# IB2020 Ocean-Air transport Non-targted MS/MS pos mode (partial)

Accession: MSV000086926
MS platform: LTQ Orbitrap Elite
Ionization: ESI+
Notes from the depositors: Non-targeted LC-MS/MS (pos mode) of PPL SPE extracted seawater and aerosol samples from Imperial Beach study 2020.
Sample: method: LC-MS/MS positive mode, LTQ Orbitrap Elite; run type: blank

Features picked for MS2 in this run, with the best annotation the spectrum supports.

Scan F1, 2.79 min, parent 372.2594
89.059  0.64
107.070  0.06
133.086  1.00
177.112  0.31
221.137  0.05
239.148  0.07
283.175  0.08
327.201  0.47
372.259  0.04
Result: Ion C16H38NO8+, likely [M+NH4]+ of C16H34O8; structure open. Class: Organooxygen compounds. (p = 0.94).
Chance of each structure for C16H34O8 [M+NH4]+: 0.20 CCOCCOCCOCCOCCOCCOCCOCCO | 0.80 something else

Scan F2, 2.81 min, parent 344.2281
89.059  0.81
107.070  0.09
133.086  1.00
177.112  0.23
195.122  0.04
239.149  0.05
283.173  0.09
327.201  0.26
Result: heptaethylene glycol, OCCOCCOCCOCCOCCOCCOCCO; C14H30O8, [M+NH4]+. No standard was run. Class: Organooxygen compounds. (p = 0.95).
Chance of each structure for C14H30O8 [M+NH4]+: 0.95 heptaethylene glycol, OCCOCCOCCOCCOCCOCCOCCO | 0.05 something else

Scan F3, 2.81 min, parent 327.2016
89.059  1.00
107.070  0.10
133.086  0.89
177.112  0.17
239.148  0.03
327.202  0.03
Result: The ion is C14H31O8+. Class: Organooxygen compounds. (p = 1.00)

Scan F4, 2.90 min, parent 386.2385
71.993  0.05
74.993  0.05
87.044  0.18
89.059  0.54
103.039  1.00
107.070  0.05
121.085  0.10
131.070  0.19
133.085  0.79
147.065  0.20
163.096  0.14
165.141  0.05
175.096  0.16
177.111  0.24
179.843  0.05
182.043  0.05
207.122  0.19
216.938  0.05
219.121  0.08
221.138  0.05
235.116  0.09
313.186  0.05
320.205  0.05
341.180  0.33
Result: Ion C16H36NO9+, likely [M+NH4]+ of C16H32O9; structure open. (p = 0.95).
Chance of each structure for C16H32O9 [M+NH4]+: 0.14 CCOC(=O)COCCOCCOCCOCCOCCOCCO | 0.86 something else

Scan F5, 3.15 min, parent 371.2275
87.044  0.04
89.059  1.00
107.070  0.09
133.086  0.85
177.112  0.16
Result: The ion is C16H35O9+. Class: Organooxygen compounds. (p = 0.99)

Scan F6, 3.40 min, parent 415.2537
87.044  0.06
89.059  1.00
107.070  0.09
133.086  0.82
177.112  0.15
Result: [M+H]+ of C18H38O10. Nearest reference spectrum Nonaethylene glycol, OCCOCCOCCOCCOCCOCCOCCOCCOCCO; the fit is partial, so an isomer is as likely. Class: Organic oxygen compounds / Organooxygen compounds.

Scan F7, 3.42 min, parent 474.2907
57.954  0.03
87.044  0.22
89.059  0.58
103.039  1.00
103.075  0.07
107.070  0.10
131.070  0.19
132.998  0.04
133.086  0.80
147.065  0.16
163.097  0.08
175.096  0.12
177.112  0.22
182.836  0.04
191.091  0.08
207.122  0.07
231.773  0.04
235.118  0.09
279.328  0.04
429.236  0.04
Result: Ion C20H44NO11+, likely [M+NH4]+ of C20H40O11; structure open. (p = 0.98).
Chance of each structure for C20H40O11 [M+NH4]+: 0.19 CCOC(=O)COCCOCCOCCOCCOCCOCCOCCOCCO (in silico) | 0.81 something else

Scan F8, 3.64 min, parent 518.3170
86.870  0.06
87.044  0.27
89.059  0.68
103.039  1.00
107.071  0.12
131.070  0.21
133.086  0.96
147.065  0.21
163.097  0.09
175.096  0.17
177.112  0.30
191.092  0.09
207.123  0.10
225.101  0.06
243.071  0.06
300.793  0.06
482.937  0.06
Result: Ion C22H48NO12+, likely [M+NH4]+ of C22H44O12; structure open. Class: Carboxylic acids and derivatives. (p = 0.93).
Chance of each structure for C22H44O12 [M+NH4]+: 0.20 CCOC(=O)COCCOCCOCCOCCOCCOCCOCCOCCOCCO (in silico) | 0.03 COC(=O)CCOCCOCCOCCOCCOCCOCCOCCOCCOCCO | 0.77 something else

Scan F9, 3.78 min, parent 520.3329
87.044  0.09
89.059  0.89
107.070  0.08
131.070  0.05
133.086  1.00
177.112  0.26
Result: [M+NH4]+ of undecaethylene glycol (C22H46O12); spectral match. OCCOCCOCCOCCOCCOCCOCCOCCOCCOCCOCCO. Class: Organic oxygen compounds / Organooxygen compounds.

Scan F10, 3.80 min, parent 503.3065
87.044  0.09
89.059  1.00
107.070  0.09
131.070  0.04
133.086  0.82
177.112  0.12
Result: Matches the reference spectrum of undecaethylene glycol. Formula C22H46O12, ion [M+H]+, structure O(CCOCCOCCO)CCOCCOCCOCCOCCOCCOCCOCCO. Class: Organic oxygen compounds > Organooxygen compounds.

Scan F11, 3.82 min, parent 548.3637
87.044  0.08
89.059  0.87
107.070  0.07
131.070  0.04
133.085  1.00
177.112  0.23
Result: Ion C24H54NO12+, likely [M+NH4]+ of C24H50O12; structure open. Class: Organooxygen compounds. (p = 0.95).
Chance of each structure for C24H50O12 [M+NH4]+: 0.13 CCOCCOCCOCCOCCOCCOCCOCCOCCOCCOCCOCCO (in silico) | 0.87 something else

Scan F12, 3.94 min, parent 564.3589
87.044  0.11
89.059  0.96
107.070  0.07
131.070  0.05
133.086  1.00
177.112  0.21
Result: [M+NH4]+ of C24H50O13. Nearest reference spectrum dodecaethylene glycol, O(CCOCCOCCOCCOCCO)CCOCCOCCOCCOCCOCCOCCO; the fit is partial, so an isomer is as likely. Class: Organooxygen compounds.

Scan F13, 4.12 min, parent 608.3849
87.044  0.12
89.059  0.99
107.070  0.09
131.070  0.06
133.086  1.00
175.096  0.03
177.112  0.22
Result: Level 3: C26H54O14 | [M+NH4]+ | HO-PEG13-OH or isomer | OCCOCCOCCOCCOCCOCCOCCOCCOCCOCCOCCOCCOCCO

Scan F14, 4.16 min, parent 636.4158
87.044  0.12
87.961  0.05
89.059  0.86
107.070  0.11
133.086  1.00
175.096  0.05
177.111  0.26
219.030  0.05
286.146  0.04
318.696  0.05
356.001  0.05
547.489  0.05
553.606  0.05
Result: Ion C28H62NO14+, likely [M+NH4]+ of C28H58O14; structure open. Class: Organooxygen compounds. (p = 0.92).
Chance of each structure for C28H58O14 [M+NH4]+: 0.19 CCOCCOCCOCCOCCOCCOCCOCCOCCOCCOCCOCCOCCOCCO | 0.13 OCCOCCOCCOCCOCCOCCOCCCCOCCOCCOCCOCCOCCOCCO (in silico) | 0.68 something else

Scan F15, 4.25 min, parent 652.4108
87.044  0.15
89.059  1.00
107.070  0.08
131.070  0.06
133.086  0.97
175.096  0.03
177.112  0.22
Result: C28H58O15, [M+NH4]+: HO-PEG14-OH or an isomer (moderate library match). OCCOCCOCCOCCOCCOCCOCCOCCOCCOCCOCCOCCOCCOCCO

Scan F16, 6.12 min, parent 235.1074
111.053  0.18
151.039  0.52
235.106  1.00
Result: Ion C12H15N2O3+, likely [M+H]+ of C12H14N2O3; structure open. (p = 0.92)

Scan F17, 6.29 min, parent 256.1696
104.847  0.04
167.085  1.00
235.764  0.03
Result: The ion is C17H22NO+. Class: Benzene and substituted derivatives. (p = 0.98)

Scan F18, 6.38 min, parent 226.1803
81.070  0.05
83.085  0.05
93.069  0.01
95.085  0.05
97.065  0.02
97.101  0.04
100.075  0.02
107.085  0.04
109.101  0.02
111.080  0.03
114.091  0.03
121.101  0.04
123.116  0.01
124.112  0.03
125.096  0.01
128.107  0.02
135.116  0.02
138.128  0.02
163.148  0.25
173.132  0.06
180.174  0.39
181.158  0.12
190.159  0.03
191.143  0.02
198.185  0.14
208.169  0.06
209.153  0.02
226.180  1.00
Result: The ion is C13H24NO2+. (p = 1.00)

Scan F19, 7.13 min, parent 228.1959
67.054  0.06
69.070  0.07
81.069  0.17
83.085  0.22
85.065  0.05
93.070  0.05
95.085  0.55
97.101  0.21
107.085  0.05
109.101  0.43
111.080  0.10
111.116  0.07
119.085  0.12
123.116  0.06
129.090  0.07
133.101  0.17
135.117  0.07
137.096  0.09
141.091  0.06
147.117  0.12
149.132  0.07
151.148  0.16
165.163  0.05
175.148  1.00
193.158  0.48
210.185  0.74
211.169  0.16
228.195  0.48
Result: The ion is C13H26NO2+. Class: Fatty Acyls. (p = 1.00)

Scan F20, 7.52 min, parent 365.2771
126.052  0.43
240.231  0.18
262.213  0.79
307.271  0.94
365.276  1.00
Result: Lauramidopropyl betaine, CCCCCCCCCCCC(=O)NCCC[N+](C)(C)CC(=O)[O-] or a close isomer (C19H38N2O3, [M+Na]+). Class: Carboxylic acids and derivatives. (p = 0.94).
Chance of each structure for C19H38N2O3 [M+Na]+: 0.94 Lauramidopropyl betaine, CCCCCCCCCCCC(=O)NCCC[N+](C)(C)CC(=O)[O-] | 0.06 something else
